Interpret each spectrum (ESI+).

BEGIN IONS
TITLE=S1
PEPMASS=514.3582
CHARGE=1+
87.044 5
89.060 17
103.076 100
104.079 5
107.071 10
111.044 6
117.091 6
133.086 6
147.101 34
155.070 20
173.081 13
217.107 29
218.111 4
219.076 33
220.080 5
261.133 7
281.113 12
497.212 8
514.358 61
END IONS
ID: Ion formula C24H52NO10+; adduct and structure open. This ion alone may not settle the call. Observed at 228 s.
Peak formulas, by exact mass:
m/z 514.358 C24H52NO10+ (precursor)
m/z 261.133 C12H21O6+
m/z 217.107 C10H17O5+
m/z 147.101 C7H15O3+
m/z 117.091 C6H13O2+
m/z 111.044 C6H7O2+
m/z 107.071 C4H11O3+
m/z 103.076 C5H11O2+
m/z 89.060 C4H9O2+
m/z 87.044 C4H7O2+

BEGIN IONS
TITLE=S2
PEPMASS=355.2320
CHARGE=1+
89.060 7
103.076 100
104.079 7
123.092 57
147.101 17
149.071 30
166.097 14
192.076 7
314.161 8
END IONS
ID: Ion formula C16H35O8+; adduct and structure open. Possibly formed in the source. Observed at 159 s.
Peak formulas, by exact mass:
m/z 147.101 C7H15O3+
m/z 103.076 C5H11O2+
m/z 89.060 C4H9O2+

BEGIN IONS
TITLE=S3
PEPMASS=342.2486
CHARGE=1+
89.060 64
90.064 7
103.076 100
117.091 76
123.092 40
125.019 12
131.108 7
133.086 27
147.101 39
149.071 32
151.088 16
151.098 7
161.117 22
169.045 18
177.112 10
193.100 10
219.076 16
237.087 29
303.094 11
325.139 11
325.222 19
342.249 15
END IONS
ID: Ion C15H36NO7+, likely [M+NH4]+ of C15H32O7; structure open. Observed at 171 s.
Peak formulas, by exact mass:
m/z 342.249 C15H36NO7+ (precursor)
m/z 325.222 C15H33O7+ (loss of NH3)
m/z 177.112 C8H17O4+
m/z 161.117 C8H17O3+
m/z 151.098 C6H15O4+
m/z 147.101 C7H15O3+
m/z 131.108 C7H15O2+
m/z 117.091 C6H13O2+
m/z 103.076 C5H11O2+
m/z 89.060 C4H9O2+
Structure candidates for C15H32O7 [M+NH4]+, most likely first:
0.28 CCOCCOCCOCCOCCOCCOCCOC
0.72 other

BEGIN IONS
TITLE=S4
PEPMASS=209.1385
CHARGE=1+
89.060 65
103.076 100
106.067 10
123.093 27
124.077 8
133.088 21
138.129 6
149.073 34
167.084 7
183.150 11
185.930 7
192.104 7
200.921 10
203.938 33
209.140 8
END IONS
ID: Ion formula C9H21O5+; adduct and structure open. Possibly formed in the source. Observed at 122 s.
Peak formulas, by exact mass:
m/z 209.140 C9H21O5+ (precursor)
m/z 103.076 C5H11O2+
m/z 89.060 C4H9O2+

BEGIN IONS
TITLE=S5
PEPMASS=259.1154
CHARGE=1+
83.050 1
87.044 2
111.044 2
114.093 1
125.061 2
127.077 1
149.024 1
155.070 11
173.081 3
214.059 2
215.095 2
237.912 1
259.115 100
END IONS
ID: Ion C10H20NaO6+, likely [M+Na]+ of C10H20O6; structure open. Likely class: Carboxylic acids and derivatives. This ion alone may not settle the call. Observed at 120 s.
Peak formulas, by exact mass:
m/z 259.115 C10H20NaO6+ (precursor)
m/z 127.077 C7H11O2+
m/z 125.061 C7H9O2+
m/z 111.044 C6H7O2+
m/z 87.044 C4H7O2+
m/z 83.050 C5H7O+

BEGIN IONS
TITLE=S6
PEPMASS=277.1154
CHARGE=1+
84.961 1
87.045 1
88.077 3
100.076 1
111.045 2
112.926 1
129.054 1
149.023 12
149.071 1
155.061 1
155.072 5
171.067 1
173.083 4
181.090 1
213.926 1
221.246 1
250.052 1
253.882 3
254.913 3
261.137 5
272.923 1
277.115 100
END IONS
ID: Ion C12H18N2NaO4+, likely [M+Na]+ of C12H18N2O4; structure open. This ion alone may not settle the call. Observed at 75 s.
Peak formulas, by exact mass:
m/z 277.115 C12H18N2NaO4+ (precursor)
m/z 171.067 C8H11O4+
m/z 111.045 C6H7O2+
m/z 100.076 C5H10NO+
m/z 88.077 C4H10NO+
m/z 87.045 C4H7O2+

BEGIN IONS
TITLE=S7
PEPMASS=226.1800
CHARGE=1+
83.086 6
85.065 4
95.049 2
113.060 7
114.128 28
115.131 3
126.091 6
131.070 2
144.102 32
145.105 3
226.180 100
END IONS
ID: Ion C13H24NO2+, likely [M+H]+ of C13H23NO2; structure open. Observed at 230 s.
Peak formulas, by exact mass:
m/z 226.180 C13H24NO2+ (precursor)
m/z 144.102 C7H14NO2+ (loss of C6H10)
m/z 126.091 C7H12NO+
m/z 114.128 C7H16N+
m/z 113.060 C6H9O2+
m/z 95.049 C6H7O+
m/z 85.065 C5H9O+
m/z 83.086 C6H11+
Structure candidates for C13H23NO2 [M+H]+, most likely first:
0.15 N-cyclohexyl-N-methyloxane-4-carboxamide, CN(C(=O)C1CCOCC1)C1CCCCC1
0.85 other

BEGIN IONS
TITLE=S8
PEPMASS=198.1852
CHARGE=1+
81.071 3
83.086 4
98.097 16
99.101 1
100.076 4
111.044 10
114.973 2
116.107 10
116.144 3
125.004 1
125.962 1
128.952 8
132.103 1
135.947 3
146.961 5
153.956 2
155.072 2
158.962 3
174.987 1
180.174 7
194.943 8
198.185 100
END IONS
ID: Ion C12H24NO+, likely [M+H]+ of C12H23NO; structure open. Observed at 115 s.
Peak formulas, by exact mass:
m/z 198.185 C12H24NO+ (precursor)
m/z 180.174 C12H22N+ (loss of H2O)
m/z 116.144 C7H18N+ (loss of C5H6O)
m/z 116.107 C6H14NO+ (loss of C6H10)
m/z 100.076 C5H10NO+ (loss of C7H14)
m/z 98.097 C6H12N+
m/z 83.086 C6H11+
m/z 81.071 C6H9+
Structure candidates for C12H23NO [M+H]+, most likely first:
0.24 2-(cyclohexylamino)cyclohexan-1-ol, OC1CCCCC1NC1CCCCC1
0.76 other

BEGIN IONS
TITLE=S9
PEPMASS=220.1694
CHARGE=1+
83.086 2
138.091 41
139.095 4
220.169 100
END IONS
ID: Ion C14H22NO+, likely [M+H]+ of C14H21NO; structure open. Observed at 287 s.
Peak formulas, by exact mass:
m/z 220.169 C14H22NO+ (precursor)
m/z 138.091 C8H12NO+ (loss of C6H10)
m/z 83.086 C6H11+

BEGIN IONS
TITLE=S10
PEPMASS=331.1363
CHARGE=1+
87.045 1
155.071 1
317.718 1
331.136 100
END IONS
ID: Ion formula C13H24NaO8+; adduct and structure open. This ion alone may not settle the call. Observed at 110 s.
Peak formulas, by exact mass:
m/z 331.136 C13H24NaO8+ (precursor)
m/z 87.045 C4H7O2+

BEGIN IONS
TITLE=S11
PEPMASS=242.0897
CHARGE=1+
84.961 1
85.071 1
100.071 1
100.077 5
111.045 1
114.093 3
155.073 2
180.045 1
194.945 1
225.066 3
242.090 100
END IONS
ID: Ion formula C11H13N3NaO2+; adduct and structure open. This ion alone may not settle the call. Observed at 111 s.
Peak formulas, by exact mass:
m/z 242.090 C11H13N3NaO2+ (precursor)
m/z 225.066 C11H10N2NaO2+ (loss of NH3)
m/z 111.045 C6H7O2+
m/z 100.077 C5H10NO+

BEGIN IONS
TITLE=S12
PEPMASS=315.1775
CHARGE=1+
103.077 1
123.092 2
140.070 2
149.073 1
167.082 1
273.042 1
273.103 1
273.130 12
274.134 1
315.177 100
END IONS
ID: Ion C14H28NaO6+, likely [M+Na]+ of C14H28O6; structure open. Likely class: Organooxygen compounds. This ion alone may not settle the call. Observed at 185 s.
Peak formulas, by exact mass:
m/z 315.177 C14H28NaO6+ (precursor)
m/z 273.130 C11H22NaO6+ (loss of C3H6)
m/z 103.077 C5H11O2+

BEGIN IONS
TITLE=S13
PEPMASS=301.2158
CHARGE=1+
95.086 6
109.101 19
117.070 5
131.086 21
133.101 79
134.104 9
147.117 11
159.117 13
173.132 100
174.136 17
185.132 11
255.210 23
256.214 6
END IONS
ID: Ion formula C20H29O2+; adduct and structure open. Observed at 417 s.
Peak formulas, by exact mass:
m/z 255.210 C19H27+ (loss of CH2O2)
m/z 185.132 C14H17+
m/z 173.132 C13H17+
m/z 159.117 C12H15+
m/z 147.117 C11H15+
m/z 131.086 C10H11+
m/z 117.070 C9H9+
m/z 109.101 C8H13+
m/z 95.086 C7H11+

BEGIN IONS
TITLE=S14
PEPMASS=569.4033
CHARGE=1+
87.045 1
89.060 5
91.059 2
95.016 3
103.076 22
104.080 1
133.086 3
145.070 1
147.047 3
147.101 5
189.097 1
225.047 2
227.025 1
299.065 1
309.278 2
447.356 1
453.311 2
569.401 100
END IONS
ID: Ion C30H58NaO8+, likely [M+Na]+ of C30H58O8; structure open. This ion alone may not settle the call. Observed at 499 s.
Peak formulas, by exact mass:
m/z 569.401 C30H58NaO8+ (precursor)
m/z 147.101 C7H15O3+
m/z 103.076 C5H11O2+
m/z 87.045 C4H7O2+

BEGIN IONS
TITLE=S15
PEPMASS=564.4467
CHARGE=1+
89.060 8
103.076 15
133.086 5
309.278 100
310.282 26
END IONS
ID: Ion C30H62NO8+, likely [M+NH4]+ of C30H58O8; structure open. Observed at 499 s.
Peak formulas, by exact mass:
m/z 309.278 C20H37O2+
m/z 103.076 C5H11O2+
Structure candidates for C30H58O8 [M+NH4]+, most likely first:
0.27 CCCCCCCCC=CCCCCCCCC(=O)OCCOCCOCCOCCOCCOCCO
0.73 other

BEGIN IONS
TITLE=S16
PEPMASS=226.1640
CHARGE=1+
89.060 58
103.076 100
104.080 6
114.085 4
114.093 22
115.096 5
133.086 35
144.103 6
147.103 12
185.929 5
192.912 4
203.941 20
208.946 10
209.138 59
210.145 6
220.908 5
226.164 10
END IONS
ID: Ion formula C9H24NO5+; adduct and structure open. Likely class: Organooxygen compounds. Observed at 69 s.
Peak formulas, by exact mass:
m/z 226.164 C9H24NO5+ (precursor)
m/z 209.138 C9H21O5+ (loss of NH3)
m/z 147.103 C7H15O3+ (loss of C2H9NO2)
m/z 103.076 C5H11O2+
m/z 89.060 C4H9O2+

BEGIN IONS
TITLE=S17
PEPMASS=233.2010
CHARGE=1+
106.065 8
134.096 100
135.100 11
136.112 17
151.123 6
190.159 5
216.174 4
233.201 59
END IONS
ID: Ion C15H25N2+, likely [M+H]+ of C15H24N2; structure open. Observed at 390 s.
Peak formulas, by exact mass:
m/z 233.201 C15H25N2+ (precursor)
m/z 216.174 C15H22N+ (loss of NH3)
m/z 190.159 C13H20N+ (loss of C2H5N)
m/z 151.123 C9H15N2+ (loss of C6H10)
m/z 136.112 C9H14N+ (loss of C6H11N)
m/z 134.096 C9H12N+ (loss of C6H13N)
m/z 106.065 C7H8N+

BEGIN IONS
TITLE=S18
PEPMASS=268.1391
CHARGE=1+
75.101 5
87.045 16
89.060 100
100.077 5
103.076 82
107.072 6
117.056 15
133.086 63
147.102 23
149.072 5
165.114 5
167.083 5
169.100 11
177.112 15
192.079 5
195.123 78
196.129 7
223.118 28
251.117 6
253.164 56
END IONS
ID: Ion C10H22NO7+, likely [M+NH4]+ of C10H18O7; structure open. Observed at 117 s.
Peak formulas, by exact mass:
m/z 223.118 C9H19O6+ (loss of CH3NO)
m/z 195.123 C8H19O5+ (loss of C2H3NO2)
m/z 177.112 C8H17O4+ (loss of C2H5NO3)
m/z 165.114 C7H17O4+
m/z 147.102 C7H15O3+
m/z 117.056 C5H9O3+
m/z 107.072 C4H11O3+
m/z 103.076 C5H11O2+
m/z 89.060 C4H9O2+
m/z 87.045 C4H7O2+

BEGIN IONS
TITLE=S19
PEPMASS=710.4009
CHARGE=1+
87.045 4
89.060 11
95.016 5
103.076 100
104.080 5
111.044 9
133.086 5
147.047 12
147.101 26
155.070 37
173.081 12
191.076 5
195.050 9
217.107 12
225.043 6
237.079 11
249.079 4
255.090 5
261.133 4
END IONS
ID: Formula C41H49F2N7O2 ([M+H]+), rings plus double bonds: 20. No structure assigned. Observed at 362 s.
Peak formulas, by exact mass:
m/z 255.090 C13H11N4O2+
m/z 217.107 C11H15F2O2+
m/z 147.047 C4H5F2N4+
m/z 111.044 C6H7O2+
m/z 103.076 C5H11O2+
m/z 87.045 C4H7O2+

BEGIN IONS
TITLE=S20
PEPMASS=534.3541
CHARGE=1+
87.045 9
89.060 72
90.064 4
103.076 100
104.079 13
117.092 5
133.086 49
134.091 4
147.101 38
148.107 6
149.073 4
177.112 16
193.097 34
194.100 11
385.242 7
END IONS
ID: Ion formula C23H52NO12+; adduct and structure open. Observed at 177 s.
Peak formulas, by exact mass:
m/z 385.242 C17H37O9+
m/z 177.112 C8H17O4+
m/z 147.101 C7H15O3+
m/z 117.092 C6H13O2+
m/z 103.076 C5H11O2+
m/z 89.060 C4H9O2+
m/z 87.045 C4H7O2+

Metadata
Organism or sample type: Homo sapiens
Instrument: Q Exactive
Study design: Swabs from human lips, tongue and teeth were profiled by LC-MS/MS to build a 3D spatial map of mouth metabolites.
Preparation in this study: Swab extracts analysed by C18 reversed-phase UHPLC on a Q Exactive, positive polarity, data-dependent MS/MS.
Material: mouth swab
Method: C18 RP-UHPLC, Q Exactive, positive mode
Study: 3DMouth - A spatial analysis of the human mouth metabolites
